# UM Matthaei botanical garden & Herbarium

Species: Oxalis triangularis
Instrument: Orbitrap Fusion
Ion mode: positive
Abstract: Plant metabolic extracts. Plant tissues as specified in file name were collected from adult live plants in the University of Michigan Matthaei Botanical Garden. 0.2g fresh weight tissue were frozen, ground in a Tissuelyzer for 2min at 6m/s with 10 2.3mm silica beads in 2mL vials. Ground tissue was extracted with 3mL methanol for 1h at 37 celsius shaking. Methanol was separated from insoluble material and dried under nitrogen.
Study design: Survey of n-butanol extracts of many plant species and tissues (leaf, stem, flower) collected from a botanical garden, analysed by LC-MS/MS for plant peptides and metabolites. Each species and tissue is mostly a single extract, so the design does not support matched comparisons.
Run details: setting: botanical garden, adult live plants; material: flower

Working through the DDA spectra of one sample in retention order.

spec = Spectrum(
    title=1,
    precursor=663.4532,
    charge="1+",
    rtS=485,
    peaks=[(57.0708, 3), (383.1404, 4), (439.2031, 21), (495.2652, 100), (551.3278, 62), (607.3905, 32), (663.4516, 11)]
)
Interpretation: Tris(2,4-di-tert-butylphenyl)phosphate, C42H63O4P, [M+H]+, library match (level 2). SMILES c1(C(C)(C)C)ccc(OP(=O)(Oc2ccc(C(C)(C)C)cc2C(C)(C)C)Oc2ccc(C(C)(C)C)cc2C(C)(C)C)c(C(C)(C)C)c1. Class: Organic acids and derivatives / Organic phosphoric acids and derivatives.
Fragment ions: 663.4516 = C42H64O4P+ (precursor); 607.3905 = C38H56O4P+; 551.3278 = C34H48O4P+; 495.2652 = C30H40O4P+; 439.2031 = C26H32O4P+; 383.1404 = C22H24O4P+

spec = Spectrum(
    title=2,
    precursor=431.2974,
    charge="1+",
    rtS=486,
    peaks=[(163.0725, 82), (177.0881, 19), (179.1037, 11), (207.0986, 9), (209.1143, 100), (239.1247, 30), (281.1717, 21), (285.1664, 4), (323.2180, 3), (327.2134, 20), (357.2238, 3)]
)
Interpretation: Not annotated.

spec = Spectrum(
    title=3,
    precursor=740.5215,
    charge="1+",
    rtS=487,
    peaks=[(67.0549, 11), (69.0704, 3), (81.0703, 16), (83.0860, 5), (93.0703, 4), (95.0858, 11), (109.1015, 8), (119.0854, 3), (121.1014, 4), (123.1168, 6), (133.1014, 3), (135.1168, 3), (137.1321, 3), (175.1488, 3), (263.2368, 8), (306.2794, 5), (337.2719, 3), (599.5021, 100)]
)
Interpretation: PE 36:4, C41H74NO8P, [M+H]+; phosphatidylethanolamine by its class-specific fragments. Sum composition; the individual chains are not resolved.
Fragment ions: 599.5021 = C39H67O4+; 306.2794 = C20H36NO+; 263.2368 = C18H31O+; 123.1168 = C9H15+; 109.1015 = C8H13+; 95.0858 = C7H11+; 83.0860 = C6H11+; 81.0703 = C6H9+; 67.0549 = C5H7+

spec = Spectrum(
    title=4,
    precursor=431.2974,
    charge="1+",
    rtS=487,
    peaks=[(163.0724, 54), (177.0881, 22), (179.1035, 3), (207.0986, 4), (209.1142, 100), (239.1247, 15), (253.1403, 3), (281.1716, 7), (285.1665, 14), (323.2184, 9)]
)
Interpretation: Not annotated.

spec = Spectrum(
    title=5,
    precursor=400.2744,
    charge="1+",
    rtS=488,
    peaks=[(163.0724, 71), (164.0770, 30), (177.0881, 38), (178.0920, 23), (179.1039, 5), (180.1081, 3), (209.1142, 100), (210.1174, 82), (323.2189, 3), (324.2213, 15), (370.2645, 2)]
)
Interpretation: Unknown.

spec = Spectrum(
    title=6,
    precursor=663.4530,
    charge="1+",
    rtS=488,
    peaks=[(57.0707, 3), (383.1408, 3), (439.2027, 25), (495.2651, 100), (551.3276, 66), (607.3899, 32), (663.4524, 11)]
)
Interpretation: Level 2: Tris(2,4-di-tert-butylphenyl)phosphate | C42H63O4P | [M+H]+ | CC(C)(C)c1ccc(OP(=O)(Oc2ccc(C(C)(C)C)cc2C(C)(C)C)Oc2ccc(C(C)(C)C)cc2C(C)(C)C)c(C(C)(C)C)c1. Belongs to Organic acids and derivatives > Organic phosphoric acids and derivatives.
Fragment ions: 663.4524 = C42H64O4P+ (precursor); 607.3899 = C38H56O4P+; 551.3276 = C34H48O4P+; 495.2651 = C30H40O4P+; 439.2027 = C26H32O4P+; 383.1408 = C22H24O4P+

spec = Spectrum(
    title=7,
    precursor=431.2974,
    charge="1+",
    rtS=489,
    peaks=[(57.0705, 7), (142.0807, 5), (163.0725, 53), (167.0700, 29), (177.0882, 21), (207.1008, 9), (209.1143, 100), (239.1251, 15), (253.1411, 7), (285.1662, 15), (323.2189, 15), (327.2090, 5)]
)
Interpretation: No annotation.

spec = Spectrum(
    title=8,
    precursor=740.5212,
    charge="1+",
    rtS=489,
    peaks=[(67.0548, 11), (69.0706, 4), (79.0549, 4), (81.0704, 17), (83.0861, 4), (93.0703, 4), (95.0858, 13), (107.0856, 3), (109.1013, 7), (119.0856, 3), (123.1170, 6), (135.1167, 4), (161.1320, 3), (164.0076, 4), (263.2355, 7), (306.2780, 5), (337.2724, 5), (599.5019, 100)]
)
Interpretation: phosphatidylethanolamine; PE 36:4; C41H74NO8P; [M+H]+. Sum composition; the individual chains are not resolved.
Fragment ions: 599.5019 = C39H67O4+; 337.2724 = C21H37O3+; 306.2780 = C20H36NO+; 123.1170 = C9H15+; 109.1013 = C8H13+; 95.0858 = C7H11+; 81.0704 = C6H9+; 67.0548 = C5H7+

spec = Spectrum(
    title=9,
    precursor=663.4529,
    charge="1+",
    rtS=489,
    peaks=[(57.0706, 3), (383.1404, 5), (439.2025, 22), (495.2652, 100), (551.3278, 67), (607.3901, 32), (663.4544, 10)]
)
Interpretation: Putatively Tris(2,4-di-tert-butylphenyl)phosphate (C42H63O4P, [M+H]+): CC(C)(C)c1ccc(OP(=O)(Oc2ccc(C(C)(C)C)cc2C(C)(C)C)Oc2ccc(C(C)(C)C)cc2C(C)(C)C)c(C(C)(C)C)c1 A positional isomer or stereoisomer could give the same spectrum. Belongs to Organic acids and derivatives > Organic phosphoric acids and derivatives.
Fragment ions: 663.4544 = C42H64O4P+ (precursor); 607.3901 = C38H56O4P+; 551.3278 = C34H48O4P+; 495.2652 = C30H40O4P+; 439.2025 = C26H32O4P+; 383.1404 = C22H24O4P+

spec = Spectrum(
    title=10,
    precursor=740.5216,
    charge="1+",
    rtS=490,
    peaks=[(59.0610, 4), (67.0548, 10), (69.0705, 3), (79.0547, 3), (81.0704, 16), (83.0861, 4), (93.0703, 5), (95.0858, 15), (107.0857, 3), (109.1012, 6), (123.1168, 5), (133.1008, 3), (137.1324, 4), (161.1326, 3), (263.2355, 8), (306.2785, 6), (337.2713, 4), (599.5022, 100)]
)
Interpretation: Level 3: PE 36:4 | C41H74NO8P | [M+H]+.
Fragment ions: 599.5022 = C39H67O4+; 306.2785 = C20H36NO+; 137.1324 = C10H17+; 123.1168 = C9H15+; 109.1012 = C8H13+; 95.0858 = C7H11+; 93.0703 = C7H9+; 81.0704 = C6H9+; 67.0548 = C5H7+

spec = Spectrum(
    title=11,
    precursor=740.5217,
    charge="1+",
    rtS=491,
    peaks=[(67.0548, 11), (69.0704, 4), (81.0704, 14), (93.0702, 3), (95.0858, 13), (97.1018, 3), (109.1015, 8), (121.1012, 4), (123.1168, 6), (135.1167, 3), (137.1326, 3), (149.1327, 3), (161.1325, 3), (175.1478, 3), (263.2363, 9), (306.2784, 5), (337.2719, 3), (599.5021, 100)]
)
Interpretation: PE 36:4, C41H74NO8P, [M+H]+; phosphatidylethanolamine by its class-specific fragments.
Fragment ions: 599.5021 = C39H67O4+; 306.2784 = C20H36NO+; 263.2363 = C18H31O+; 123.1168 = C9H15+; 109.1015 = C8H13+; 95.0858 = C7H11+; 81.0704 = C6H9+; 67.0548 = C5H7+

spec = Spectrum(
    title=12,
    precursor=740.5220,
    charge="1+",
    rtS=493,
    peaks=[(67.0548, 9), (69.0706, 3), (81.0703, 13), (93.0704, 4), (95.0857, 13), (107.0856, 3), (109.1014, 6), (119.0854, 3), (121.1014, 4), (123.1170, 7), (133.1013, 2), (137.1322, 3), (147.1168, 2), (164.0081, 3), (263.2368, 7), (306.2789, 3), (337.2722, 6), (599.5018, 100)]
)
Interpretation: phosphatidylethanolamine; PE 36:4; C41H74NO8P; [M+H]+. Sum composition; the individual chains are not resolved.
Fragment ions: 599.5018 = C39H67O4+; 263.2368 = C18H31O+; 123.1170 = C9H15+; 121.1014 = C9H13+; 109.1014 = C8H13+; 95.0857 = C7H11+; 93.0704 = C7H9+; 81.0703 = C6H9+; 67.0548 = C5H7+

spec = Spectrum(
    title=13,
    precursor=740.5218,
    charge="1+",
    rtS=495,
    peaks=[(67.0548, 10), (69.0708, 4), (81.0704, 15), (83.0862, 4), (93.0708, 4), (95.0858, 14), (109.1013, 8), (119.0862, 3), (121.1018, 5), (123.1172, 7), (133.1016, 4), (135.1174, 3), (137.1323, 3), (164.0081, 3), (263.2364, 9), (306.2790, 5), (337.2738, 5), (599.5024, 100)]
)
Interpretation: PE 36:4, C41H74NO8P, [M+H]+; phosphatidylethanolamine by its class-specific fragments. Only the total of carbons and double bonds is known.
Fragment ions: 599.5024 = C39H67O4+; 337.2738 = C21H37O3+; 306.2790 = C20H36NO+; 263.2364 = C18H31O+; 133.1016 = C10H13+; 123.1172 = C9H15+; 121.1018 = C9H13+; 109.1013 = C8H13+; 95.0858 = C7H11+; 93.0708 = C7H9+; 81.0704 = C6H9+; 67.0548 = C5H7+

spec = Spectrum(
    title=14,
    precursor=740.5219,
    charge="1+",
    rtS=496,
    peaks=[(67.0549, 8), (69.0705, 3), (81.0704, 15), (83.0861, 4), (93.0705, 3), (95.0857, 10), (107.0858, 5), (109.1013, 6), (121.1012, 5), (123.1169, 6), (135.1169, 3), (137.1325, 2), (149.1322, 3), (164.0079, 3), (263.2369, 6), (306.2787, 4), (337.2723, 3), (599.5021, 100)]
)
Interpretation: Lipid: PE 36:4 (C41H74NO8P, [M+H]+).
Fragment ions: 599.5021 = C39H67O4+; 263.2369 = C18H31O+; 123.1169 = C9H15+; 121.1012 = C9H13+; 109.1013 = C8H13+; 107.0858 = C8H11+; 95.0857 = C7H11+; 81.0704 = C6H9+; 67.0549 = C5H7+

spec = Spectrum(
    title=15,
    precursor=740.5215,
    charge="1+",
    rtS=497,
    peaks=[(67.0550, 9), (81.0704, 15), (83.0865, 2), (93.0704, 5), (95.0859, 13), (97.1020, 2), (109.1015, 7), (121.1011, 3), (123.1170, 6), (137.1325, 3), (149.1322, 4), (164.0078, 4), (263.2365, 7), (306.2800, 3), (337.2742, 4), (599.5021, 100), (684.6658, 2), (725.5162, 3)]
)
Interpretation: Lipid: PE 36:4 (C41H74NO8P, [M+H]+).
Fragment ions: 599.5021 = C39H67O4+; 337.2742 = C21H37O3+; 263.2365 = C18H31O+; 123.1170 = C9H15+; 109.1015 = C8H13+; 95.0859 = C7H11+; 93.0704 = C7H9+; 81.0704 = C6H9+; 67.0550 = C5H7+

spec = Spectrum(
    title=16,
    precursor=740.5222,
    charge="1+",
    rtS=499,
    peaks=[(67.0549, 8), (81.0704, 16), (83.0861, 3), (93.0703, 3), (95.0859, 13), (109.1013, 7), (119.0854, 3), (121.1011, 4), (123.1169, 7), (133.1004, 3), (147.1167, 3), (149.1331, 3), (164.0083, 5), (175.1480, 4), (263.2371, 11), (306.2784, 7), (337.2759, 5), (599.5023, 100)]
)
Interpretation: Fragments are those of a phosphatidylethanolamine. Mass fits PE 36:4, C41H74NO8P, as [M+H]+. Only the total of carbons and double bonds is known.
Fragment ions: 599.5023 = C39H67O4+; 306.2784 = C20H36NO+; 263.2371 = C18H31O+; 123.1169 = C9H15+; 109.1013 = C8H13+; 95.0859 = C7H11+; 81.0704 = C6H9+; 67.0549 = C5H7+

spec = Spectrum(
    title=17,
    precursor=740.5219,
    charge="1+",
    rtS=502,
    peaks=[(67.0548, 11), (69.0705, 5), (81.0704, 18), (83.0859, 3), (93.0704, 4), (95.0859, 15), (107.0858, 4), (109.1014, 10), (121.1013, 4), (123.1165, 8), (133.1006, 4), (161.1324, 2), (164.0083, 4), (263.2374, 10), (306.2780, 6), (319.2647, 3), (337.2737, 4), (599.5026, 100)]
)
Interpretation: Level 3: PE 36:4 | C41H74NO8P | [M+H]+.
Fragment ions: 599.5026 = C39H67O4+; 337.2737 = C21H37O3+; 306.2780 = C20H36NO+; 263.2374 = C18H31O+; 123.1165 = C9H15+; 109.1014 = C8H13+; 107.0858 = C8H11+; 95.0859 = C7H11+; 81.0704 = C6H9+; 69.0705 = C5H9+; 67.0548 = C5H7+

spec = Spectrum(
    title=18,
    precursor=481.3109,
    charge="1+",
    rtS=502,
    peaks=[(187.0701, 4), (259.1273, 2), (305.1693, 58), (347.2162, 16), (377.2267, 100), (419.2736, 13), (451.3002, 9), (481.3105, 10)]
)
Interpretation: No annotation.

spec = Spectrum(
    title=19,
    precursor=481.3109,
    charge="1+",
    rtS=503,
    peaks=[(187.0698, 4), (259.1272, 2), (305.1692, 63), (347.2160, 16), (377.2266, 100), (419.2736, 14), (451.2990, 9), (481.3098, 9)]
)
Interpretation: No annotation.

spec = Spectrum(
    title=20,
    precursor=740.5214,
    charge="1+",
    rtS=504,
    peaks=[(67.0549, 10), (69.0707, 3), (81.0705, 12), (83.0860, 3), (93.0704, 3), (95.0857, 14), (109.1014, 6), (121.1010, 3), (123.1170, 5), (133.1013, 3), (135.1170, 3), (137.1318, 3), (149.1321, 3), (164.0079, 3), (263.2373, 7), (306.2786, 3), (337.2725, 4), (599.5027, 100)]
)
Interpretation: PE 36:4, C41H74NO8P, [M+H]+; phosphatidylethanolamine by its class-specific fragments. Sum composition; the individual chains are not resolved.
Fragment ions: 599.5027 = C39H67O4+; 337.2725 = C21H37O3+; 263.2373 = C18H31O+; 123.1170 = C9H15+; 109.1014 = C8H13+; 95.0857 = C7H11+; 81.0705 = C6H9+; 67.0549 = C5H7+

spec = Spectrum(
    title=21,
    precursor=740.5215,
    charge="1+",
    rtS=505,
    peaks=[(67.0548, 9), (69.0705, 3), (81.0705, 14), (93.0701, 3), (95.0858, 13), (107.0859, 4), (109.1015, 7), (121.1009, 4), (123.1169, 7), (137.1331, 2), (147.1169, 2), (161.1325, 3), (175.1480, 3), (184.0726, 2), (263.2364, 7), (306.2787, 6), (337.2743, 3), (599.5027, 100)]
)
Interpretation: PE 36:4, C41H74NO8P, [M+H]+; phosphatidylethanolamine by its class-specific fragments. Only the total of carbons and double bonds is known.
Fragment ions: 599.5027 = C39H67O4+; 306.2787 = C20H36NO+; 263.2364 = C18H31O+; 123.1169 = C9H15+; 109.1015 = C8H13+; 95.0858 = C7H11+; 81.0705 = C6H9+; 67.0548 = C5H7+

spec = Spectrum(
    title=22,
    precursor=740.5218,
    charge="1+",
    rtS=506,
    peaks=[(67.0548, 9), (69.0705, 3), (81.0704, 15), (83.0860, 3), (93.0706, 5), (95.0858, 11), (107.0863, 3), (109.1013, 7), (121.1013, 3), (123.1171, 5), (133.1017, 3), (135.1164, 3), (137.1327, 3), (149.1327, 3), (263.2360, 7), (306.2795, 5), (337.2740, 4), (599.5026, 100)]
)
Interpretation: phosphatidylethanolamine; PE 36:4; C41H74NO8P; [M+H]+. Sum composition; the individual chains are not resolved.
Fragment ions: 599.5026 = C39H67O4+; 306.2795 = C20H36NO+; 263.2360 = C18H31O+; 123.1171 = C9H15+; 109.1013 = C8H13+; 95.0858 = C7H11+; 93.0706 = C7H9+; 81.0704 = C6H9+; 67.0548 = C5H7+

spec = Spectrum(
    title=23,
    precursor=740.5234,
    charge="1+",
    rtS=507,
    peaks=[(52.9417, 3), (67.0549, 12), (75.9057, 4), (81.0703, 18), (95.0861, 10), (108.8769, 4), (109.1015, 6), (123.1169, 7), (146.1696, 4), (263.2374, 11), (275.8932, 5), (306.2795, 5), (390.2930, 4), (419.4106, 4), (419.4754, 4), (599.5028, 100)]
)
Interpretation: Level 3: PE 36:4 | C41H74NO8P | [M+H]+. Sum composition; the individual chains are not resolved.
Fragment ions: 599.5028 = C39H67O4+; 306.2795 = C20H36NO+; 263.2374 = C18H31O+; 123.1169 = C9H15+; 109.1015 = C8H13+; 95.0861 = C7H11+; 81.0703 = C6H9+; 67.0549 = C5H7+

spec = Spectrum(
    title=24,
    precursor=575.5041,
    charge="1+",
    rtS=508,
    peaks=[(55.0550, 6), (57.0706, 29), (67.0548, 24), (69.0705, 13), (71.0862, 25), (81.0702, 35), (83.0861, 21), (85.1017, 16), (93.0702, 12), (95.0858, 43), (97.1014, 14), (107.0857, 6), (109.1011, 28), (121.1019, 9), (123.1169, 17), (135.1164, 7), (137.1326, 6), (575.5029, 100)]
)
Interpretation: C37H67O4+; most likely C37H68O5 as [M+H-H2O]+. No structure assigned. Class: Glycerolipids.
Fragment ions: 575.5029 = C37H67O4+ (precursor); 137.1326 = C10H17+; 135.1164 = C10H15+; 123.1169 = C9H15+; 121.1019 = C9H13+; 109.1011 = C8H13+; 107.0857 = C8H11+; 97.1014 = C7H13+; 95.0858 = C7H11+; 93.0702 = C7H9+; 85.1017 = C6H13+; 83.0861 = C6H11+; 81.0702 = C6H9+; 71.0862 = C5H11+; 69.0705 = C5H9+; 67.0548 = C5H7+; 57.0706 = C4H9+; 55.0550 = C4H7+

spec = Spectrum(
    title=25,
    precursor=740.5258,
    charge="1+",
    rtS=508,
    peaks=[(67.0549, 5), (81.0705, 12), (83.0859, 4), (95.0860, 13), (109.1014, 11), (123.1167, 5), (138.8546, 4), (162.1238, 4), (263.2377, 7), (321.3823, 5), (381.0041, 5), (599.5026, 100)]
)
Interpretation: PE 36:4, C41H74NO8P, [M+H]+; phosphatidylethanolamine by its class-specific fragments. Sum composition; the individual chains are not resolved.
Fragment ions: 599.5026 = C39H67O4+; 263.2377 = C18H31O+; 123.1167 = C9H15+; 109.1014 = C8H13+; 95.0860 = C7H11+; 81.0705 = C6H9+; 67.0549 = C5H7+

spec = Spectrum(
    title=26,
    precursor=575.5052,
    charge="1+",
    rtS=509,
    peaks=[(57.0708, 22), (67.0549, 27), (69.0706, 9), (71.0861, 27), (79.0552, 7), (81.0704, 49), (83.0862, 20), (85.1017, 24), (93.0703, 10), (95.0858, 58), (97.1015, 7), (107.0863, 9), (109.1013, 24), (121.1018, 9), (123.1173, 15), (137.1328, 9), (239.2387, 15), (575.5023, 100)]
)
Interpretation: C37H67O4+; most likely C37H68O5 as [M+H-H2O]+. No structure assigned. Class: Glycerolipids.
Fragment ions: 575.5023 = C37H67O4+ (precursor); 137.1328 = C10H17+; 123.1173 = C9H15+; 121.1018 = C9H13+; 109.1013 = C8H13+; 107.0863 = C8H11+; 97.1015 = C7H13+; 95.0858 = C7H11+; 93.0703 = C7H9+; 85.1017 = C6H13+; 83.0862 = C6H11+; 81.0704 = C6H9+; 79.0552 = C6H7+; 71.0861 = C5H11+; 69.0706 = C5H9+; 67.0549 = C5H7+; 57.0708 = C4H9+
